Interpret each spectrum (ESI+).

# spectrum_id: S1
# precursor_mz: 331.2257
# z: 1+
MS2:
(107.081 14)
(121.103 28)
(131.086 100) [C10H11+]
(133.100 18) [C10H13+]
(143.087 16) [C11H11+]
(145.103 22)
(147.119 18)
(171.118 36) [C13H15+]
(183.118 15) [C14H15+]
(197.136 25)
(211.147 14) [C16H19+]
(213.128 18) [C15H17O+]
(253.196 31) [C19H25+]
(299.198 23)
//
Ion C21H31O3+, likely [M+H]+ of C21H30O3; structure open. Observed at 5.2 min.
Candidates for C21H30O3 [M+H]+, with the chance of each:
  Dehydroepiandrosterone acetate, CC(=O)OC1CCC2(C)C(=CCC3C4CCC(=O)C4(C)CCC32)C1 11%
  CC(=O)OCC12CCCC=C1CCC1C3CCC(=O)C3(C)CCC12 7%
  CC(=O)OCC12CCC3C(CC=C4CCCCC43C)C1CCC2=O 5%
  CC(=O)OCC12CCCCC1=CCC1C3CCC(=O)C3(C)CCC12 4%
  other 73%

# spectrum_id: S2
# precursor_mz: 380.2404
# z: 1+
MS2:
(105.072 37)
(153.128 29) [C10H17O+]
(183.116 30) [C14H15+]
(185.133 20) [C14H17+]
(193.083 35)
(197.134 37) [C15H17+]
(225.160 17)
(239.180 74) [C18H23+]
(241.195 56) [C18H25+]
(243.175 85) [C17H23O+]
(285.184 100) [C19H25O2+]
(286.190 19)
(299.200 34) [C20H27O2+]
(317.212 47) [C20H29O3+]
//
Ion C21H34NO5+, likely [M+NH4]+ of C21H30O5; structure open. Observed at 5.4 min.
Candidates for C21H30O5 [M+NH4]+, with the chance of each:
  C=C1C(=O)OC23CCC4C(C)(C(=O)OC)CCCC4(C)C2CCC1(O)C3 13%
  other 87%

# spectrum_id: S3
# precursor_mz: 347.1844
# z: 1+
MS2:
(159.119 6)
(187.074 5)
(201.092 100) [C13H13O2+]
(201.164 8) [C15H21+]
(202.094 13)
(213.091 20) [C14H13O2+]
(215.108 6) [C14H15O2+]
(227.107 24) [C15H15O2+]
(241.159 10) [C17H21O+]
(265.160 5) [C19H21O+]
(271.207 5)
(283.171 14) [C19H23O2+]
(329.174 78) [C20H25O4+]
(330.175 14)
//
The ion is C20H27O5+. Class: Prenol lipids. Observed at 4.5 min.

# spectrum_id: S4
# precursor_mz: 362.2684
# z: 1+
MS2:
(107.089 17)
(133.101 15) [C10H13+]
(147.118 25) [C11H15+]
(159.117 13) [C12H15+]
(173.135 21)
(193.122 20) [C12H17O2+]
(199.146 18)
(245.157 32)
(246.152 17) [C15H20NO2+]
(255.212 71) [C19H27+]
(273.220 14) [C19H29O+]
(301.217 100) [C20H29O2+]
(302.215 45) [C19H28NO2+]
(344.259 30) [C22H34NO2+]
//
The ion is C22H36NO3+. Class: Prenol lipids. Observed at 3.8 min.

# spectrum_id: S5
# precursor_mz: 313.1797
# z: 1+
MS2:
(129.069 6) [C10H9+]
(131.085 7) [C10H11+]
(145.067 7)
(159.082 100) [C11H11O+]
(160.085 12)
(169.103 7) [C13H13+]
(185.096 33) [C13H13O+]
(195.119 6) [C15H15+]
(197.102 6)
(209.133 9) [C16H17+]
(211.112 14) [C15H15O+]
(251.178 9) [C19H23+]
(252.150 17)
(313.176 26)
//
The ion is C20H25O3+. Class: Prenol lipids. Observed at 4.6 min.

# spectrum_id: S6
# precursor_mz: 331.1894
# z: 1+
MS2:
(147.071 10)
(149.097 18) [C10H13O+]
(163.076 100) [C10H11O2+]
(164.080 13)
(165.092 12) [C10H13O2+]
(173.131 11) [C13H17+]
(179.111 12)
(187.111 17) [C13H15O+]
(203.105 11)
(204.112 14)
(209.132 10) [C16H17+]
(227.144 15) [C16H19O+]
(267.177 11) [C19H23O+]
(269.191 15) [C19H25O+]
//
The ion is C20H27O4+. Observed at 5.3 min.

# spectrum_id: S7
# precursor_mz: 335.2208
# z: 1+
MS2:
(121.103 86) [C9H13+]
(133.102 26) [C10H13+]
(135.118 49) [C10H15+]
(145.102 26) [C11H13+]
(147.119 27) [C11H15+]
(159.117 38) [C12H15+]
(173.133 49) [C13H17+]
(187.150 30) [C14H19+]
(197.133 39)
(243.210 100) [C18H27+]
(244.212 24)
(253.196 37) [C19H25+]
(271.205 62) [C19H27O+]
(289.214 28)
//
Ion C20H31O4+, likely [M+H]+ of C20H30O4; structure open. Observed at 5.5 min.
Candidates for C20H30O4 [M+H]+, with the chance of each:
  C=CC1(C)CC(O)C2(CCC3C(C)(C(=O)O)CCCC3(C)C2=O)C1 23%
  CC1(C(=O)O)CCCC2(C)C3CCC4CC3(CCC12)CC4C(=O)O 10%
  Agathic acid, C=C1CCC2C(C)(C(=O)O)CCCC2(C)C1CCC(C)=CC(=O)O 5%
  CC12CCC3C4(C)CCCC(C)(C(=O)O)C4CCC3(C1)C(O)C2=O 4%
  CC1C(=O)C23CCC4C(C)(C(=O)O)CCCC4(C)C2(O)CCC1C3 4%
  other 54%

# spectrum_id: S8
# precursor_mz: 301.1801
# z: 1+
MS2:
(109.102 54) [C8H13+]
(131.087 100) [C10H11+]
(133.064 49) [C9H9O+]
(143.087 52) [C11H11+]
(145.102 40) [C11H13+]
(155.086 28) [C12H11+]
(171.119 31)
(197.136 20)
(199.114 20) [C14H15O+]
(211.147 28) [C16H19+]
(255.174 64) [C18H23O+]
(256.178 27)
(299.200 19)
(301.178 50) [C19H25O3+ precursor]
//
Ion C19H25O3+, likely [M+H]+ of C19H24O3; structure open. Observed at 5.3 min.
Candidates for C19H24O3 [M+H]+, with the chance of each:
  Angustanoic acid G, CC(=O)c1ccc2c(c1)CCC1C(C)(C(=O)O)CCCC21C 49%
  other 51%

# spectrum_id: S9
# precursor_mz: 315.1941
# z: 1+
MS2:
(143.088 9)
(145.100 8) [C11H13+]
(147.081 29) [C10H11O+]
(161.096 48) [C11H13O+]
(185.101 8)
(195.117 8) [C15H15+]
(197.132 7) [C15H17+]
(211.145 10)
(213.125 10)
(251.177 8)
(269.185 9)
(271.209 8) [C19H27O+]
(300.182 7)
(315.194 100) [C20H27O3+ precursor]
//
The ion is C20H27O3+. Observed at 4.9 min.
Candidates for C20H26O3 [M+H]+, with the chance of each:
  C=CC1(C)C=C2CCC3C(C)(C(=O)O)CCCC3(C)C2=CC1=O (in silico) 10%
  12-Oxograndiflorenic acid, C=C1CC23CCC4C(C)(C(=O)O)CCCC4(C)C2=CC(=O)C1C3 10%
  other 80%

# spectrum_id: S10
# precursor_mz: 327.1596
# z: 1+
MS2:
(211.111 34) [C15H15O+]
(213.128 14) [C15H17O+]
(238.099 47)
(239.107 85) [C16H15O2+]
(240.109 20)
(241.119 13)
(253.130 14)
(266.136 15)
(281.153 100) [C19H21O2+]
(282.156 24)
(284.148 13)
(299.163 91) [C19H23O3+]
(300.162 18)
(327.157 15) [C20H23O4+ precursor]
//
The ion is C20H23O4+. Observed at 5.2 min.
Candidates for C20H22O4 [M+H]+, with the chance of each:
  triptonolide, CC(C)c1ccc2c(c1O)C(=O)CC1C3=C(CCC21C)C(=O)OC3 8%
  CC(C)c1cc2c(cc1O)C1(C)CCCC3(C)C(=O)OC(=C31)C2=O 5%
  other 87%

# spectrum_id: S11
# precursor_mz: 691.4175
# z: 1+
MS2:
(184.078 1)
(327.194 2)
(329.201 1)
(337.176 1)
(355.191 2)
(357.203 100) [C20H30NaO4+]
(358.205 21)
(359.212 2)
(360.219 1)
(375.213 72)
(376.217 16)
(377.218 2)
(385.198 5) [C21H30NaO5+]
(398.227 3)
//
The ion is C40H60NaO8+. Observed at 5.4 min.

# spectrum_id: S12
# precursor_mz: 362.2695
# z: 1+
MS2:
(109.102 19) [C8H13+]
(123.118 16) [C9H15+]
(131.085 12) [C10H11+]
(133.101 65) [C10H13+]
(147.119 21)
(160.124 11)
(173.133 34) [C13H17+]
(185.127 12)
(217.126 18)
(241.198 24) [C18H25+]
(255.215 26)
(259.167 13)
(301.215 100) [C20H29O2+]
(302.217 25)
//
The ion is C22H36NO3+. Observed at 4.3 min.

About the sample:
Source given for the study: animalia
Instrument: maXis
Preparation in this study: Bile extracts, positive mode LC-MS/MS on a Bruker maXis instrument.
Material: bile
Method: positive mode LC-MS/MS, maXis
Dataset: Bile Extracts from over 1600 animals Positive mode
